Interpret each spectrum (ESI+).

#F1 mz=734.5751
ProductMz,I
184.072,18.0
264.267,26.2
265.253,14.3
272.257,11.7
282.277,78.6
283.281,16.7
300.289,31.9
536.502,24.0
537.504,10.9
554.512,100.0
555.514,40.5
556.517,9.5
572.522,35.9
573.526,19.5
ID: Ion C40H80NO10+, likely [M+H]+ of C40H79NO10; structure open. tR 10.5 min.
Peak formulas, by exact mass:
  264.267 C18H34N+
  265.253 C18H33O+
  272.257 C16H34NO2+
  282.277 C18H36NO+
  300.289 C18H38NO2+
  536.502 C34H66NO3+ loss of C6H14O7
  554.512 C34H68NO4+ loss of C6H12O6
  572.522 C34H70NO5+ loss of C6H10O5
  573.526 C38H69O3+ loss of C2H11NO7

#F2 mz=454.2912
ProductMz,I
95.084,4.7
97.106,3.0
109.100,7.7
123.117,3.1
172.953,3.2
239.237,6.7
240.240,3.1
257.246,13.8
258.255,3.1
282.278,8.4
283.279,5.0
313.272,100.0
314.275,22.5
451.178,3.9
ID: Ion formula C21H45NO7P+; adduct and structure open. Likely class: Glycerophospholipids. tR 5.7 min.
Peak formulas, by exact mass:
  95.084 C7H11+
  109.100 C8H13+
  239.237 C16H31O+
  257.246 C16H33O2+ loss of C5H12NO5P
  282.278 C18H36NO+ loss of C3H9O6P
  313.272 C19H37O3+ loss of C2H8NO4P

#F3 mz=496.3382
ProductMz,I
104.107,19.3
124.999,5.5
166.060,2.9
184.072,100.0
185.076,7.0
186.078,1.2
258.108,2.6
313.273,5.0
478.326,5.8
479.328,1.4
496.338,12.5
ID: Ion formula C24H51NO7P+; adduct and structure open. tR 5.9 min.
Peak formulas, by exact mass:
  104.107 C5H14NO+
  124.999 C2H6O4P+
  313.273 C19H37O3+ loss of C5H14NO4P
  478.326 C24H49NO6P+ loss of H2O
  496.338 C24H51NO7P+ precursor

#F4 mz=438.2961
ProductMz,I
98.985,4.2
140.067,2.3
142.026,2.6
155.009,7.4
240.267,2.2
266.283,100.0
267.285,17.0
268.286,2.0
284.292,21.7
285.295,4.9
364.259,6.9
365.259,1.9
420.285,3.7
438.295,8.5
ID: Ion C21H45NO6P+, likely [M+H]+ of C21H44NO6P; structure open. tR 6.1 min.
Peak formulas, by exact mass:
  98.985 H4O4P+
  155.009 C3H8O5P+
  266.283 C18H36N+ loss of C3H9O6P
  284.292 C18H38NO+ loss of C3H7O5P
  364.259 C18H39NO4P+ loss of C3H6O2
  438.295 C21H45NO6P+ precursor

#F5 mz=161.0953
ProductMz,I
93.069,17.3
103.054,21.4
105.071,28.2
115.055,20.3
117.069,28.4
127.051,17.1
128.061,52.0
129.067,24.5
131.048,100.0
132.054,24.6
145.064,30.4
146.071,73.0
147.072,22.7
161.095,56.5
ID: Ion formula C11H13O+; adduct and structure open. tR 6.6 min.
Peak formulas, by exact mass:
  93.069 C7H9+ loss of C4H4O
  103.054 C8H7+ loss of C3H6O
  105.071 C8H9+ loss of C3H4O
  115.055 C9H7+ loss of C2H6O
  117.069 C9H9+ loss of C2H4O
  131.048 C9H7O+ loss of C2H6
  145.064 C10H9O+ loss of CH4
  161.095 C11H13O+ precursor

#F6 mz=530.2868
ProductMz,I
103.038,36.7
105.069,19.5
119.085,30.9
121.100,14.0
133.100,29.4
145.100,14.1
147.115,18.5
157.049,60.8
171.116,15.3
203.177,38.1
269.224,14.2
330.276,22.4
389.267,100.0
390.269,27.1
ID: Ion C26H45NO8P+, likely [M+H]+ of C26H44NO8P; structure open. tR 6.0 min.
Candidates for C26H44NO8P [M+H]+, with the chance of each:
  CCCCCC=CCC=CCC=CCC=CCCCC(=O)OCC(COP(=O)(O)OCCN)OC=O (in silico) 7%
  CCCCCC=CCC=CCC=CCC=CCCCC(=O)OC(COC=O)COP(=O)(O)OCCN (in silico) 6%
  none of these 87%
Peak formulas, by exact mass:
  103.038 C4H7O3+
  105.069 C8H9+
  119.085 C9H11+
  121.100 C9H13+
  133.100 C10H13+
  145.100 C11H13+
  147.115 C11H15+
  157.049 C7H9O4+
  171.116 C13H15+
  203.177 C15H23+
  269.224 C20H29+
  330.276 C22H36NO+
  389.267 C24H37O4+ loss of C2H8NO4P

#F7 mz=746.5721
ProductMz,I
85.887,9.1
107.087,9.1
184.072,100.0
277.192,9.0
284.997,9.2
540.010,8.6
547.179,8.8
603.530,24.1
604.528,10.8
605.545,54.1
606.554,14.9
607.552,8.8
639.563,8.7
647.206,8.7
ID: Ion formula C41H81NO8P+; adduct and structure open. tR 8.8 min.
Peak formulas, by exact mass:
  107.087 C8H11+
  604.528 C38H70NO4+ loss of C3H11O4P
  605.545 C39H73O4+ loss of C2H8NO4P
  606.554 C35H77NO4P+ loss of C6H4O4

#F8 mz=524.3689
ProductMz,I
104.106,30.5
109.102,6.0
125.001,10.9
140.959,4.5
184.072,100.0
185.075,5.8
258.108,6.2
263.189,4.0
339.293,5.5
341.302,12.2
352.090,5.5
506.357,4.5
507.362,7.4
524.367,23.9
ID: Ion formula C26H55NO7P+; adduct and structure open. tR 6.8 min.
Peak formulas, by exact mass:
  104.106 C5H14NO+
  109.102 C8H13+
  125.001 C2H6O4P+
  140.959 CH2O6P+
  258.108 C8H21NO6P+
  341.302 C21H41O3+ loss of C5H14NO4P
  506.357 C26H53NO6P+ loss of H2O
  524.367 C26H55NO7P+ precursor

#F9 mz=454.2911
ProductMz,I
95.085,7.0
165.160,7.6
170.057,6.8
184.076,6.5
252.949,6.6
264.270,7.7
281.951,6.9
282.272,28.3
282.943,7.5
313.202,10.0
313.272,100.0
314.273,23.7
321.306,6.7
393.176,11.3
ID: Ion formula C21H45NO7P+; adduct and structure open. Likely class: Glycerophospholipids. tR 5.9 min.
Peak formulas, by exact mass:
  95.085 C7H11+
  170.057 C4H13NO4P+
  264.270 C18H34N+ loss of C3H11O7P
  313.272 C19H37O3+ loss of C2H8NO4P

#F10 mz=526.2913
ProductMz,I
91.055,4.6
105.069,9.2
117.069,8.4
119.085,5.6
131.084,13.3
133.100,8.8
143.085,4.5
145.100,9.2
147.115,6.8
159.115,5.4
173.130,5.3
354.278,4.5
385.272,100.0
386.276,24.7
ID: Ion formula C27H45NO7P+; adduct and structure open. Likely class: Glycerophospholipids. tR 5.6 min.
Peak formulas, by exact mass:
  91.055 C7H7+
  105.069 C8H9+
  117.069 C9H9+
  119.085 C9H11+
  131.084 C10H11+
  133.100 C10H13+
  143.085 C11H11+
  145.100 C11H13+
  147.115 C11H15+
  159.115 C12H15+
  173.130 C13H17+
  385.272 C25H37O3+ loss of C2H8NO4P

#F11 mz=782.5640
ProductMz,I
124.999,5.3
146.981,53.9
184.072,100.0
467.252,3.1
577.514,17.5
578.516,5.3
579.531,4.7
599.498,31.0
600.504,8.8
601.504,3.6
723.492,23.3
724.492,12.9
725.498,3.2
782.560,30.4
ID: Ion formula C42H82NNaO8P+; adduct and structure open. tR 9.1 min.
Peak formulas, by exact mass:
  146.981 C2H5NaO4P+
  723.492 C39H73NaO8P+ loss of C3H9N
  724.492 C38H72NNaO8P+ loss of C4H10

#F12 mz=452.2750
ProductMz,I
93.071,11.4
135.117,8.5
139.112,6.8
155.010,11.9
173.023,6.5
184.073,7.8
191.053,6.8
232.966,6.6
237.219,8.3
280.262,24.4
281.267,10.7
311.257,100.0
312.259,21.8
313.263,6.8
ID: Ion formula C21H43NO7P+; adduct and structure open. tR 5.3 min.
Peak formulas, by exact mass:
  93.071 C7H9+
  135.117 C10H15+
  139.112 C9H15O+
  155.010 C3H8O5P+
  237.219 C16H29O+
  280.262 C18H34NO+ loss of C3H9O6P
  311.257 C19H35O3+ loss of C2H8NO4P

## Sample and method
Species: Homo sapiens
Instrument: maXis
Preparation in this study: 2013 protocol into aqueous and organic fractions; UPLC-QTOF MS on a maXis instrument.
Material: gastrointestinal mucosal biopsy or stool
Method: organic extract, maXis
Study: Human dataset
Tags: Human, Gastrointestinal tract
